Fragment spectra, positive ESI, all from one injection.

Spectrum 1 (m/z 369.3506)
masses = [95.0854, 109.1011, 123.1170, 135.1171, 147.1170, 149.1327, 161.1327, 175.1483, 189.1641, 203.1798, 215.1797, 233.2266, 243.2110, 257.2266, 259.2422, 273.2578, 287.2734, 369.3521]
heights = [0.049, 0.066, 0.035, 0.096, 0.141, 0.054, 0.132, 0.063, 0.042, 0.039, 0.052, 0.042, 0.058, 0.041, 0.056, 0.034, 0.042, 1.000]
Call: The ion is C27H45+. It comes off at 1701 s.
Fragment ions: 369.3521 C27H45+ (precursor) | 287.2734 C21H35+ | 273.2578 C20H33+ | 259.2422 C19H31+ | 257.2266 C19H29+ | 243.2110 C18H27+ | 233.2266 C17H29+ | 215.1797 C16H23+ | 203.1798 C15H23+ | 189.1641 C14H21+ | 175.1483 C13H19+ | 161.1327 C12H17+ | 149.1327 C11H17+ | 147.1170 C11H15+ | 135.1171 C10H15+ | 123.1170 C9H15+ | 109.1011 C8H13+ | 95.0854 C7H11+

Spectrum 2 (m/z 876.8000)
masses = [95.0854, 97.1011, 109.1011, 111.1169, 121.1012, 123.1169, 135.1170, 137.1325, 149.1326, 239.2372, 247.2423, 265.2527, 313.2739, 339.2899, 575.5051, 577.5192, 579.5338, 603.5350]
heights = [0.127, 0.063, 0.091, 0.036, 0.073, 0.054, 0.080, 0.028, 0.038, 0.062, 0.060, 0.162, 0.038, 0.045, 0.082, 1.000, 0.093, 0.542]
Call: Lipid: TG 52:2 (C55H102O6, [M+NH4]+). Only the total of carbons and double bonds is known. It comes off at 1701 s.
Fragment ions: 603.5350 C39H71O4+ | 579.5338 C37H71O4+ | 577.5192 C37H69O4+ | 575.5051 C37H67O4+ | 339.2899 C21H39O3+ | 265.2527 C18H33O+ | 247.2423 C18H31+ | 239.2372 C16H31O+ | 135.1170 C10H15+ | 123.1169 C9H15+ | 121.1012 C9H13+ | 109.1011 C8H13+ | 97.1011 C7H13+ | 95.0854 C7H11+

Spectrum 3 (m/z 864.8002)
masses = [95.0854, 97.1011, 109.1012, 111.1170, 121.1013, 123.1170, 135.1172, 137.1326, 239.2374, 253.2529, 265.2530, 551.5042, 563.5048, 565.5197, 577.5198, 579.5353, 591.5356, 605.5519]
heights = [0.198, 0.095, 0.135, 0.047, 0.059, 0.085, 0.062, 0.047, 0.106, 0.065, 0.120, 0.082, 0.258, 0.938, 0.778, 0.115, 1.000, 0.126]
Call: triacylglycerol; TG 51:1; C54H102O6; [M+NH4]+. Sum composition; the individual chains are not resolved. It comes off at 1704 s.
Fragment ions: 605.5519 C39H73O4+ | 591.5356 C38H71O4+ | 579.5353 C37H71O4+ | 577.5198 C37H69O4+ | 565.5197 C36H69O4+ | 563.5048 C36H67O4+ | 551.5042 C35H67O4+ | 265.2530 C18H33O+ | 253.2529 C17H33O+ | 239.2374 C16H31O+ | 137.1326 C10H17+ | 135.1172 C10H15+ | 123.1170 C9H15+ | 121.1013 C9H13+ | 111.1170 C8H15+ | 109.1012 C8H13+ | 97.1011 C7H13+ | 95.0854 C7H11+

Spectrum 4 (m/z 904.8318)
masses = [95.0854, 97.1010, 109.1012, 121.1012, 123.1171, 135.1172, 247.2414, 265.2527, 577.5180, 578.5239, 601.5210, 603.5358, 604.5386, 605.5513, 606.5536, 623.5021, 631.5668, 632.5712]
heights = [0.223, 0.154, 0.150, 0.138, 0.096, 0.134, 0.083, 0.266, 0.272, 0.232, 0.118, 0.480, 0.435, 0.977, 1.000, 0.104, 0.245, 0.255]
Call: Level 3: TG 54:2 | C57H106O6 | [M+NH4]+. It comes off at 1707 s.
Fragment ions: 631.5668 C41H75O4+ | 605.5513 C39H73O4+ | 603.5358 C39H71O4+ | 577.5180 C37H69O4+ | 265.2527 C18H33O+ | 247.2414 C18H31+ | 135.1172 C10H15+ | 123.1171 C9H15+ | 121.1012 C9H13+ | 109.1012 C8H13+ | 97.1010 C7H13+ | 95.0854 C7H11+

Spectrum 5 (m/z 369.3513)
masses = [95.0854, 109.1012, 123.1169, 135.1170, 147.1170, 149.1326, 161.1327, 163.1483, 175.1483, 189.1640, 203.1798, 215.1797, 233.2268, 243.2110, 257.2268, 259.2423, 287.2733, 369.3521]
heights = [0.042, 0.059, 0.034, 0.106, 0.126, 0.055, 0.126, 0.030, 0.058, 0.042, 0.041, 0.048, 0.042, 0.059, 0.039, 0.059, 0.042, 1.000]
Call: The ion is C27H45+. Likely class: Steroids and steroid derivatives. It comes off at 1710 s.
Fragment ions: 369.3521 C27H45+ (precursor) | 287.2733 C21H35+ | 259.2423 C19H31+ | 257.2268 C19H29+ | 243.2110 C18H27+ | 233.2268 C17H29+ | 215.1797 C16H23+ | 203.1798 C15H23+ | 189.1640 C14H21+ | 175.1483 C13H19+ | 163.1483 C12H19+ | 161.1327 C12H17+ | 149.1326 C11H17+ | 147.1170 C11H15+ | 135.1170 C10H15+ | 123.1169 C9H15+ | 109.1012 C8H13+ | 95.0854 C7H11+

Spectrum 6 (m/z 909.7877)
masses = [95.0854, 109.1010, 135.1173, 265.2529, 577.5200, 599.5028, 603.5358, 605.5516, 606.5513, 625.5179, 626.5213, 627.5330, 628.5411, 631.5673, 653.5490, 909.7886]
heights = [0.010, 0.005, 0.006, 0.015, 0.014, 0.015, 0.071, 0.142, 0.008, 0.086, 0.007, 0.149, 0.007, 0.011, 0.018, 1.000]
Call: C57H106NaO6+; most likely C57H106O6 as [M+Na]+. No structure assigned. Likely class: Glycerolipids. It comes off at 1711 s.
Fragment ions: 909.7886 C57H106NaO6+ (precursor) | 653.5490 C41H74NaO4+ | 631.5673 C41H75O4+ | 625.5179 C39H70NaO4+ | 605.5516 C39H73O4+ | 603.5358 C39H71O4+ | 577.5200 C37H69O4+ | 265.2529 C18H33O+ | 95.0854 C7H11+

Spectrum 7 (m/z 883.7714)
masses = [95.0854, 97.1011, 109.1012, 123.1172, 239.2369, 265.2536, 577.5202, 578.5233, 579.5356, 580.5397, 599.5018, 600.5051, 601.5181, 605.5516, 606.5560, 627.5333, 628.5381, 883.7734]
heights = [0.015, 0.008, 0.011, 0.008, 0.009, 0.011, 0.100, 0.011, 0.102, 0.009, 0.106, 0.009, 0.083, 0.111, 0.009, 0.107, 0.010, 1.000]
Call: C55H104NaO6+; most likely C55H104O6 as [M+Na]+. No structure assigned. It comes off at 1713 s.
Fragment ions: 883.7734 C55H104NaO6+ (precursor) | 627.5333 C39H72NaO4+ | 605.5516 C39H73O4+ | 599.5018 C37H68NaO4+ | 579.5356 C37H71O4+ | 577.5202 C37H69O4+ | 265.2536 C18H33O+ | 239.2369 C16H31O+ | 123.1172 C9H15+ | 109.1012 C8H13+ | 97.1011 C7H13+ | 95.0854 C7H11+

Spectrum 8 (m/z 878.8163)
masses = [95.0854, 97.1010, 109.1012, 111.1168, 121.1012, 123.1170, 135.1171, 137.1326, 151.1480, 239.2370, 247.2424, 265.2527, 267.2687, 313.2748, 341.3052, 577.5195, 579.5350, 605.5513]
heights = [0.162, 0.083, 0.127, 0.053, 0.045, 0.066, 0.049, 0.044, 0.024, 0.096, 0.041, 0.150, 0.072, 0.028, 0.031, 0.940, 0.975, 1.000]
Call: [M+NH4]+ of TG 52:1, C55H104O6 (rule-based lipid annotation). It comes off at 1716 s.
Fragment ions: 605.5513 C39H73O4+ | 579.5350 C37H71O4+ | 577.5195 C37H69O4+ | 267.2687 C18H35O+ | 265.2527 C18H33O+ | 247.2424 C18H31+ | 239.2370 C16H31O+ | 137.1326 C10H17+ | 135.1171 C10H15+ | 123.1170 C9H15+ | 121.1012 C9H13+ | 111.1168 C8H15+ | 109.1012 C8H13+ | 97.1010 C7H13+ | 95.0854 C7H11+

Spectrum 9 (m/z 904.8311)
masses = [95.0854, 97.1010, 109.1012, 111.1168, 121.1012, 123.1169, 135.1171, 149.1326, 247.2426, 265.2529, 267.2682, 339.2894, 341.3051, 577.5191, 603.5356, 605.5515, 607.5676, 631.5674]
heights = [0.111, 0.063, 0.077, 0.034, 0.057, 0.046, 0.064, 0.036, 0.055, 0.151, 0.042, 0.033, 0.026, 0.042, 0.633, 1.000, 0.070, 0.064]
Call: [M+NH4]+ of TG 54:2, C57H106O6 (rule-based lipid annotation). It comes off at 1717 s.
Fragment ions: 631.5674 C41H75O4+ | 607.5676 C39H75O4+ | 605.5515 C39H73O4+ | 603.5356 C39H71O4+ | 577.5191 C37H69O4+ | 267.2682 C18H35O+ | 265.2529 C18H33O+ | 247.2426 C18H31+ | 135.1171 C10H15+ | 123.1169 C9H15+ | 121.1012 C9H13+ | 109.1012 C8H13+ | 97.1010 C7H13+ | 95.0854 C7H11+

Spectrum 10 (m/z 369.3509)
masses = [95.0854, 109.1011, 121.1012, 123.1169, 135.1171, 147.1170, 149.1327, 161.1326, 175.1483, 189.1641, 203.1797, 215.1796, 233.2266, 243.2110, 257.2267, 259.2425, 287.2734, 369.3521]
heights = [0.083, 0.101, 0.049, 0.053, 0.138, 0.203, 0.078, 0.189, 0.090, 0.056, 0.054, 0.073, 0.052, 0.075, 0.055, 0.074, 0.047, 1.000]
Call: The ion is C27H45+. Likely class: Steroids and steroid derivatives. It comes off at 1719 s.
Fragment ions: 369.3521 C27H45+ (precursor) | 287.2734 C21H35+ | 259.2425 C19H31+ | 257.2267 C19H29+ | 243.2110 C18H27+ | 233.2266 C17H29+ | 215.1796 C16H23+ | 203.1797 C15H23+ | 189.1641 C14H21+ | 175.1483 C13H19+ | 161.1326 C12H17+ | 149.1327 C11H17+ | 147.1170 C11H15+ | 135.1171 C10H15+ | 123.1169 C9H15+ | 121.1012 C9H13+ | 109.1011 C8H13+ | 95.0854 C7H11+

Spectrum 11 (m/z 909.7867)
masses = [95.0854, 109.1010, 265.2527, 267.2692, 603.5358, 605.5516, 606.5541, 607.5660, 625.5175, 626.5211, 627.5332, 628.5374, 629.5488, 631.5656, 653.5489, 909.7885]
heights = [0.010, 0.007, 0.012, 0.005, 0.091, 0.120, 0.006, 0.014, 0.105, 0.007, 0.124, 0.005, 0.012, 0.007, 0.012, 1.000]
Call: C57H106NaO6+; most likely C57H106O6 as [M+Na]+. No structure assigned. Likely class: Glycerolipids. It comes off at 1720 s.
Fragment ions: 909.7885 C57H106NaO6+ (precursor) | 653.5489 C41H74NaO4+ | 625.5175 C39H70NaO4+ | 605.5516 C39H73O4+ | 603.5358 C39H71O4+ | 267.2692 C18H35O+ | 265.2527 C18H33O+ | 109.1010 C8H13+ | 95.0854 C7H11+

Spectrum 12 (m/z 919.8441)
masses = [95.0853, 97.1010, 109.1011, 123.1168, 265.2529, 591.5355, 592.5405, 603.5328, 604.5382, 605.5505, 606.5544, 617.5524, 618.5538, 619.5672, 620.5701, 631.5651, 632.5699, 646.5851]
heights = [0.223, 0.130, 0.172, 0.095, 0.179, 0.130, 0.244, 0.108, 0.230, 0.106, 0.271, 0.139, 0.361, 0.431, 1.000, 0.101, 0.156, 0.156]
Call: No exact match. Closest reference: TG 53:2 ([M+NH4]+ 890.8171), shifted by +29.0265 (+CH3N). That gives C57H107NO6 ([M+NH4]+). The scaffold is a hypothesis. It comes off at 1725 s.
Fragment ions: 619.5672 C40H75O4+ | 617.5524 C40H73O4+ | 605.5505 C39H73O4+ | 591.5355 C38H71O4+ | 265.2529 C18H33O+ | 123.1168 C9H15+ | 109.1011 C8H13+ | 97.1010 C7H13+ | 95.0853 C7H11+

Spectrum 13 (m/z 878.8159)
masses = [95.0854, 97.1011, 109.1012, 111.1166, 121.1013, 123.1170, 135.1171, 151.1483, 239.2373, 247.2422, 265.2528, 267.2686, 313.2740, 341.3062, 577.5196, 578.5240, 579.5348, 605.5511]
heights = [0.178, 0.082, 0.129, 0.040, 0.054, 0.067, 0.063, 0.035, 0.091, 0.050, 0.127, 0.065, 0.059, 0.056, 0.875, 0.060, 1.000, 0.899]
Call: [M+NH4]+ of TG 52:1, C55H104O6 (rule-based lipid annotation). Sum composition; the individual chains are not resolved. It comes off at 1726 s.
Fragment ions: 605.5511 C39H73O4+ | 579.5348 C37H71O4+ | 577.5196 C37H69O4+ | 341.3062 C21H41O3+ | 313.2740 C19H37O3+ | 267.2686 C18H35O+ | 265.2528 C18H33O+ | 247.2422 C18H31+ | 239.2373 C16H31O+ | 135.1171 C10H15+ | 123.1170 C9H15+ | 121.1013 C9H13+ | 109.1012 C8H13+ | 97.1011 C7H13+ | 95.0854 C7H11+

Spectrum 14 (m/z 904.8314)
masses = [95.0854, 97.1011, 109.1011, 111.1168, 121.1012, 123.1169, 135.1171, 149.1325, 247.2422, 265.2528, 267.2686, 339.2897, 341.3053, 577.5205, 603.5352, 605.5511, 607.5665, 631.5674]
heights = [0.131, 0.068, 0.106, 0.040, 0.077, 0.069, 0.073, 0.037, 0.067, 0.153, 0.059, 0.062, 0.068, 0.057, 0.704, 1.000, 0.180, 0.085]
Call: Level 3: TG 54:2 | C57H106O6 | [M+NH4]+. Only the total of carbons and double bonds is known. It comes off at 1726 s.
Fragment ions: 631.5674 C41H75O4+ | 607.5665 C39H75O4+ | 605.5511 C39H73O4+ | 603.5352 C39H71O4+ | 577.5205 C37H69O4+ | 341.3053 C21H41O3+ | 339.2897 C21H39O3+ | 267.2686 C18H35O+ | 265.2528 C18H33O+ | 247.2422 C18H31+ | 135.1171 C10H15+ | 123.1169 C9H15+ | 121.1012 C9H13+ | 109.1011 C8H13+ | 97.1011 C7H13+ | 95.0854 C7H11+

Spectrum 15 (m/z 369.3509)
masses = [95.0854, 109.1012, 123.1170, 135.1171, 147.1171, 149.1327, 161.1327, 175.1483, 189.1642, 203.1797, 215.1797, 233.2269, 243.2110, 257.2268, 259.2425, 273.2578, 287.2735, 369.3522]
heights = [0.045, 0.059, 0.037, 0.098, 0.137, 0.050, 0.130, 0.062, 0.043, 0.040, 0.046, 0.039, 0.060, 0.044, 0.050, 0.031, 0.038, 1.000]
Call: The ion is C27H45+. It comes off at 1728 s.
Fragment ions: 369.3522 C27H45+ (precursor) | 287.2735 C21H35+ | 273.2578 C20H33+ | 259.2425 C19H31+ | 257.2268 C19H29+ | 243.2110 C18H27+ | 233.2269 C17H29+ | 215.1797 C16H23+ | 203.1797 C15H23+ | 189.1642 C14H21+ | 175.1483 C13H19+ | 161.1327 C12H17+ | 149.1327 C11H17+ | 147.1171 C11H15+ | 135.1171 C10H15+ | 123.1170 C9H15+ | 109.1012 C8H13+ | 95.0854 C7H11+

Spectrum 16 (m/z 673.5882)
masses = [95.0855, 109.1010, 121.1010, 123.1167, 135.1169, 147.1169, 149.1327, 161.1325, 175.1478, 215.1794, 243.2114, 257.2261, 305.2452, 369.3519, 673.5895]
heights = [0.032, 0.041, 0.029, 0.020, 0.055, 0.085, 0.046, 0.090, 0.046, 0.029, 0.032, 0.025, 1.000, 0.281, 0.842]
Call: C45H78NaO2+; most likely C45H78O2 as [M+Na]+. No structure assigned. It comes off at 1735 s.
Fragment ions: 673.5895 C45H78NaO2+ (precursor) | 369.3519 C27H45+ | 305.2452 C18H34NaO2+ | 175.1478 C13H19+ | 161.1325 C12H17+ | 149.1327 C11H17+ | 147.1169 C11H15+ | 135.1169 C10H15+ | 109.1010 C8H13+

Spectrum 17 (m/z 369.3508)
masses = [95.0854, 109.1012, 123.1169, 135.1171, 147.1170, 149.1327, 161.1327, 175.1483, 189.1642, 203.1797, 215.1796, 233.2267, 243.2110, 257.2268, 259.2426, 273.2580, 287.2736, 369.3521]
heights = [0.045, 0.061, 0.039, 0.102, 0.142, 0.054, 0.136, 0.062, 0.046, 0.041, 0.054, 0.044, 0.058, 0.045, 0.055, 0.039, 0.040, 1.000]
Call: The ion is C27H45+. It comes off at 1736 s.
Fragment ions: 369.3521 C27H45+ (precursor) | 287.2736 C21H35+ | 273.2580 C20H33+ | 259.2426 C19H31+ | 257.2268 C19H29+ | 243.2110 C18H27+ | 233.2267 C17H29+ | 215.1796 C16H23+ | 203.1797 C15H23+ | 189.1642 C14H21+ | 175.1483 C13H19+ | 161.1327 C12H17+ | 149.1327 C11H17+ | 147.1170 C11H15+ | 135.1171 C10H15+ | 123.1169 C9H15+ | 109.1012 C8H13+ | 95.0854 C7H11+

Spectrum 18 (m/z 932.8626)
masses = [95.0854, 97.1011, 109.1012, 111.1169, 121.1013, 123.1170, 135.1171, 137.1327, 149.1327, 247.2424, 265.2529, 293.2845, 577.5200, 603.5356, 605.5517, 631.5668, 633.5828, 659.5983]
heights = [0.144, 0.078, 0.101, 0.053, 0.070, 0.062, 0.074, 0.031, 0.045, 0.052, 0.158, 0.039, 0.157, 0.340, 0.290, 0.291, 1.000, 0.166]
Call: [M+NH4]+ of TG 56:2, C59H110O6 (rule-based lipid annotation). Only the total of carbons and double bonds is known. It comes off at 1746 s.
Fragment ions: 659.5983 C43H79O4+ | 633.5828 C41H77O4+ | 631.5668 C41H75O4+ | 605.5517 C39H73O4+ | 603.5356 C39H71O4+ | 577.5200 C37H69O4+ | 265.2529 C18H33O+ | 247.2424 C18H31+ | 149.1327 C11H17+ | 135.1171 C10H15+ | 123.1170 C9H15+ | 121.1013 C9H13+ | 111.1169 C8H15+ | 109.1012 C8H13+ | 97.1011 C7H13+ | 95.0854 C7H11+

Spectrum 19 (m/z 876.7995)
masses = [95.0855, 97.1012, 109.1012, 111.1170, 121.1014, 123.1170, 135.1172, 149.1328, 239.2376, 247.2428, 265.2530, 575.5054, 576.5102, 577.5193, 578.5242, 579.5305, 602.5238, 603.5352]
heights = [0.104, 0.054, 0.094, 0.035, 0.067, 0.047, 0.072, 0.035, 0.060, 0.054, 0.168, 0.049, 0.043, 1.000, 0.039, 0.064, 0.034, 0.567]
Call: Lipid: TG 52:2 (C55H102O6, [M+NH4]+). Sum composition; the individual chains are not resolved. It comes off at 1752 s.
Fragment ions: 603.5352 C39H71O4+ | 577.5193 C37H69O4+ | 575.5054 C37H67O4+ | 265.2530 C18H33O+ | 247.2428 C18H31+ | 239.2376 C16H31O+ | 135.1172 C10H15+ | 123.1170 C9H15+ | 121.1014 C9H13+ | 109.1012 C8H13+ | 97.1012 C7H13+ | 95.0855 C7H11+

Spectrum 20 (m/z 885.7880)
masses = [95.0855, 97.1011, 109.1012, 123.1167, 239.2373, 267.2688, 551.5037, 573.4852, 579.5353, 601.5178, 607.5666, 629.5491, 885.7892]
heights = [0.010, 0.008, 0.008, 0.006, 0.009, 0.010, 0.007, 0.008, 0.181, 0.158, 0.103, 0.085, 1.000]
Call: C55H106NaO6+; most likely C55H106O6 as [M+Na]+. No structure assigned. Likely class: Glycerolipids. It comes off at 1754 s.
Fragment ions: 885.7892 C55H106NaO6+ (precursor) | 629.5491 C39H74NaO4+ | 601.5178 C37H70NaO4+ | 579.5353 C37H71O4+ | 573.4852 C35H66NaO4+ | 267.2688 C18H35O+ | 239.2373 C16H31O+ | 109.1012 C8H13+ | 97.1011 C7H13+ | 95.0855 C7H11+

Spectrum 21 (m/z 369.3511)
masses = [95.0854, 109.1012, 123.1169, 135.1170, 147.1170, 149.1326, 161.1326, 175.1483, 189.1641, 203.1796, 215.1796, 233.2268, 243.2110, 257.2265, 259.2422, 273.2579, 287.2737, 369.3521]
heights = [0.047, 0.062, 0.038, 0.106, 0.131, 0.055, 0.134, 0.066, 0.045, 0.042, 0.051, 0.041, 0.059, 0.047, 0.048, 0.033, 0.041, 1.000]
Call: The ion is C27H45+. Likely class: Steroids and steroid derivatives. It comes off at 1757 s.
Fragment ions: 369.3521 C27H45+ (precursor) | 287.2737 C21H35+ | 273.2579 C20H33+ | 259.2422 C19H31+ | 257.2265 C19H29+ | 243.2110 C18H27+ | 233.2268 C17H29+ | 215.1796 C16H23+ | 203.1796 C15H23+ | 189.1641 C14H21+ | 175.1483 C13H19+ | 161.1326 C12H17+ | 149.1326 C11H17+ | 147.1170 C11H15+ | 135.1170 C10H15+ | 123.1169 C9H15+ | 109.1012 C8H13+ | 95.0854 C7H11+

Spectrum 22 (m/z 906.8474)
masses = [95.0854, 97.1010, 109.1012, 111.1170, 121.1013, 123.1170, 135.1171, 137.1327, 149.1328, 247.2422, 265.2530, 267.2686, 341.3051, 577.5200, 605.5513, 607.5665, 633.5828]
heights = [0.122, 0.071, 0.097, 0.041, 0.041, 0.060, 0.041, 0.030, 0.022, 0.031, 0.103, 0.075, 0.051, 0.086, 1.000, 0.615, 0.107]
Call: [M+NH4]+ of TG 54:1, C57H108O6 (rule-based lipid annotation). Sum composition; the individual chains are not resolved. It comes off at 1758 s.
Fragment ions: 633.5828 C41H77O4+ | 607.5665 C39H75O4+ | 605.5513 C39H73O4+ | 577.5200 C37H69O4+ | 341.3051 C21H41O3+ | 267.2686 C18H35O+ | 265.2530 C18H33O+ | 135.1171 C10H15+ | 123.1170 C9H15+ | 121.1013 C9H13+ | 111.1170 C8H15+ | 109.1012 C8H13+ | 97.1010 C7H13+ | 95.0854 C7H11+

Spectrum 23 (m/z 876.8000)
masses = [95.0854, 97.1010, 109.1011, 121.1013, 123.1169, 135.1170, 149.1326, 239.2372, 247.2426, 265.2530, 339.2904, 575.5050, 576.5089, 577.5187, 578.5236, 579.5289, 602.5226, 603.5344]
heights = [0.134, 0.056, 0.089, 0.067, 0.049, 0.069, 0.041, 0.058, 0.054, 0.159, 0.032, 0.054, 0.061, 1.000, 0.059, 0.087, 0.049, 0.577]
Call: triacylglycerol; TG 52:2; C55H102O6; [M+NH4]+. Only the total of carbons and double bonds is known. It comes off at 1760 s.
Fragment ions: 603.5344 C39H71O4+ | 577.5187 C37H69O4+ | 575.5050 C37H67O4+ | 265.2530 C18H33O+ | 247.2426 C18H31+ | 239.2372 C16H31O+ | 149.1326 C11H17+ | 135.1170 C10H15+ | 123.1169 C9H15+ | 121.1013 C9H13+ | 109.1011 C8H13+ | 97.1010 C7H13+ | 95.0854 C7H11+

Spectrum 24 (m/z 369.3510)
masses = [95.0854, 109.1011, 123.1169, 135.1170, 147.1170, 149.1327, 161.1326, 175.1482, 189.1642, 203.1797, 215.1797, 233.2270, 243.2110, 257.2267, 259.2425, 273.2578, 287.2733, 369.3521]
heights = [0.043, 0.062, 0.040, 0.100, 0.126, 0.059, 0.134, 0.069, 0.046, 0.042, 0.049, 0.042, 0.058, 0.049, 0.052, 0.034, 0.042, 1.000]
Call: The ion is C27H45+. It comes off at 1766 s.
Fragment ions: 369.3521 C27H45+ (precursor) | 287.2733 C21H35+ | 273.2578 C20H33+ | 259.2425 C19H31+ | 257.2267 C19H29+ | 243.2110 C18H27+ | 233.2270 C17H29+ | 215.1797 C16H23+ | 203.1797 C15H23+ | 189.1642 C14H21+ | 175.1482 C13H19+ | 161.1326 C12H17+ | 149.1327 C11H17+ | 147.1170 C11H15+ | 135.1170 C10H15+ | 123.1169 C9H15+ | 109.1011 C8H13+ | 95.0854 C7H11+

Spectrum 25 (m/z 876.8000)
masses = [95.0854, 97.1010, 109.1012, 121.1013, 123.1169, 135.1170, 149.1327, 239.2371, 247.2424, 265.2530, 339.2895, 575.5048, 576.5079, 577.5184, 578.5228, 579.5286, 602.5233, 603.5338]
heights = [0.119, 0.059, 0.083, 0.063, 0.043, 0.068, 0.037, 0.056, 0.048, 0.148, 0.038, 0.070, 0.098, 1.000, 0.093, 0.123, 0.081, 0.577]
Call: Level 3: TG 52:2 | C55H102O6 | [M+NH4]+. It comes off at 1773 s.
Fragment ions: 603.5338 C39H71O4+ | 577.5184 C37H69O4+ | 575.5048 C37H67O4+ | 265.2530 C18H33O+ | 247.2424 C18H31+ | 239.2371 C16H31O+ | 135.1170 C10H15+ | 123.1169 C9H15+ | 121.1013 C9H13+ | 109.1012 C8H13+ | 97.1010 C7H13+ | 95.0854 C7H11+

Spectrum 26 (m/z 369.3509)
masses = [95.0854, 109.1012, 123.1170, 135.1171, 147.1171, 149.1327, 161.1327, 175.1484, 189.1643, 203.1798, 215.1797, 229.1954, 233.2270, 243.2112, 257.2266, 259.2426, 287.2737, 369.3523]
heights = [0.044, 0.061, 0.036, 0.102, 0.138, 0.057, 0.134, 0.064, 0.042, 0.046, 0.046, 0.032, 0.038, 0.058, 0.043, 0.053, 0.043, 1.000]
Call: The ion is C27H45+. Likely class: Steroids and steroid derivatives. It comes off at 1777 s.
Fragment ions: 369.3523 C27H45+ (precursor) | 287.2737 C21H35+ | 259.2426 C19H31+ | 257.2266 C19H29+ | 243.2112 C18H27+ | 233.2270 C17H29+ | 229.1954 C17H25+ | 215.1797 C16H23+ | 203.1798 C15H23+ | 189.1643 C14H21+ | 175.1484 C13H19+ | 161.1327 C12H17+ | 149.1327 C11H17+ | 147.1171 C11H15+ | 135.1171 C10H15+ | 123.1170 C9H15+ | 109.1012 C8H13+ | 95.0854 C7H11+

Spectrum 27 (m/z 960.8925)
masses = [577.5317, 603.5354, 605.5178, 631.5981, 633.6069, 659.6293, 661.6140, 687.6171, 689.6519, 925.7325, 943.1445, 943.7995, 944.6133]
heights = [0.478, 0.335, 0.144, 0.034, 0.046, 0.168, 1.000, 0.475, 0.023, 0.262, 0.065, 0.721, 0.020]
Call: The ion is C61H118NO6+. It comes off at 1783 s.
Fragment ions: 687.6171 C44H81NO4+• | 661.6140 C43H81O4+ | 603.5354 C39H71O4+

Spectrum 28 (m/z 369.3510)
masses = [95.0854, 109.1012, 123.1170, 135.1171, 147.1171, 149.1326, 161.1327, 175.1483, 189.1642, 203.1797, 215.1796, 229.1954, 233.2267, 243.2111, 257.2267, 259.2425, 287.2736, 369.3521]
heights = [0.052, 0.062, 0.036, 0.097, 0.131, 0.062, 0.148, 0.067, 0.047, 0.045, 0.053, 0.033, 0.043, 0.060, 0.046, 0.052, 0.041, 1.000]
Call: The ion is C27H45+. It comes off at 1787 s.
Fragment ions: 369.3521 C27H45+ (precursor) | 287.2736 C21H35+ | 259.2425 C19H31+ | 257.2267 C19H29+ | 243.2111 C18H27+ | 233.2267 C17H29+ | 229.1954 C17H25+ | 215.1796 C16H23+ | 203.1797 C15H23+ | 189.1642 C14H21+ | 175.1483 C13H19+ | 161.1327 C12H17+ | 149.1326 C11H17+ | 147.1171 C11H15+ | 135.1171 C10H15+ | 123.1170 C9H15+ | 109.1012 C8H13+ | 95.0854 C7H11+

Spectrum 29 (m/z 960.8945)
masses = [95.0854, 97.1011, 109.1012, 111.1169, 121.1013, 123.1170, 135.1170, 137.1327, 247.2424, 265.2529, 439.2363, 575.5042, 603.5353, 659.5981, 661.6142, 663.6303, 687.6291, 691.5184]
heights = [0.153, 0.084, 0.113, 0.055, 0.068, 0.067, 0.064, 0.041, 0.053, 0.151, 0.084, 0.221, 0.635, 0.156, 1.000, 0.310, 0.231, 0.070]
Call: Level 3: TG 58:2 | C61H114O6 | [M+NH4]+. It comes off at 1792 s.
Fragment ions: 687.6291 C45H83O4+ | 663.6303 C43H83O4+ | 661.6142 C43H81O4+ | 659.5981 C43H79O4+ | 603.5353 C39H71O4+ | 575.5042 C37H67O4+ | 265.2529 C18H33O+ | 247.2424 C18H31+ | 137.1327 C10H17+ | 135.1170 C10H15+ | 123.1170 C9H15+ | 121.1013 C9H13+ | 111.1169 C8H15+ | 109.1012 C8H13+ | 97.1011 C7H13+ | 95.0854 C7H11+

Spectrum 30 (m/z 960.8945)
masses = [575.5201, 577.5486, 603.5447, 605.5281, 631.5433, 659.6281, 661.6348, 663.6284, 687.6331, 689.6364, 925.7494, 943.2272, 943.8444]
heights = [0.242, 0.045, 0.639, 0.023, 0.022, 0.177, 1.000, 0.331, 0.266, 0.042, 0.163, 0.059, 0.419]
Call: The ion is C61H118NO6+. It comes off at 1793 s.
Fragment ions: 663.6284 C43H83O4+

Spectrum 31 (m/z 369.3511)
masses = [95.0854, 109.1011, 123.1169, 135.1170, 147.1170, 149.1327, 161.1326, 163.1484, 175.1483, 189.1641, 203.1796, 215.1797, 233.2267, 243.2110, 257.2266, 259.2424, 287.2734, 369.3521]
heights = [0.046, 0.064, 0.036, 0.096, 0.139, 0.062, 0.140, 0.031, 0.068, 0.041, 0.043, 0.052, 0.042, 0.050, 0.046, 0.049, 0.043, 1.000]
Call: The ion is C27H45+. Likely class: Steroids and steroid derivatives. It comes off at 1796 s.
Fragment ions: 369.3521 C27H45+ (precursor) | 287.2734 C21H35+ | 259.2424 C19H31+ | 257.2266 C19H29+ | 243.2110 C18H27+ | 233.2267 C17H29+ | 215.1797 C16H23+ | 203.1796 C15H23+ | 189.1641 C14H21+ | 175.1483 C13H19+ | 163.1484 C12H19+ | 161.1326 C12H17+ | 149.1327 C11H17+ | 147.1170 C11H15+ | 135.1170 C10H15+ | 123.1169 C9H15+ | 109.1011 C8H13+ | 95.0854 C7H11+

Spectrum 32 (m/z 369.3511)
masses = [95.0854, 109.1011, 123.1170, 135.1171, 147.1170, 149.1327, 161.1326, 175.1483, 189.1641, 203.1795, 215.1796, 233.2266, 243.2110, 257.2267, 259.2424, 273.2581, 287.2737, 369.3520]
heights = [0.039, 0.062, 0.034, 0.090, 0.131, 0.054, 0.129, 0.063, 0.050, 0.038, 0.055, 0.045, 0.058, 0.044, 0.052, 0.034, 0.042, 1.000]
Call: The ion is C27H45+. Likely class: Steroids and steroid derivatives. It comes off at 1807 s.
Fragment ions: 369.3520 C27H45+ (precursor) | 287.2737 C21H35+ | 273.2581 C20H33+ | 259.2424 C19H31+ | 257.2267 C19H29+ | 243.2110 C18H27+ | 233.2266 C17H29+ | 215.1796 C16H23+ | 203.1795 C15H23+ | 189.1641 C14H21+ | 175.1483 C13H19+ | 161.1326 C12H17+ | 149.1327 C11H17+ | 147.1170 C11H15+ | 135.1171 C10H15+ | 123.1170 C9H15+ | 109.1011 C8H13+ | 95.0854 C7H11+

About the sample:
Acquired on: LTQ Velos ETD
Run type: pooled QC
Method: LC-MS/MS lipidomics, positive mode
Data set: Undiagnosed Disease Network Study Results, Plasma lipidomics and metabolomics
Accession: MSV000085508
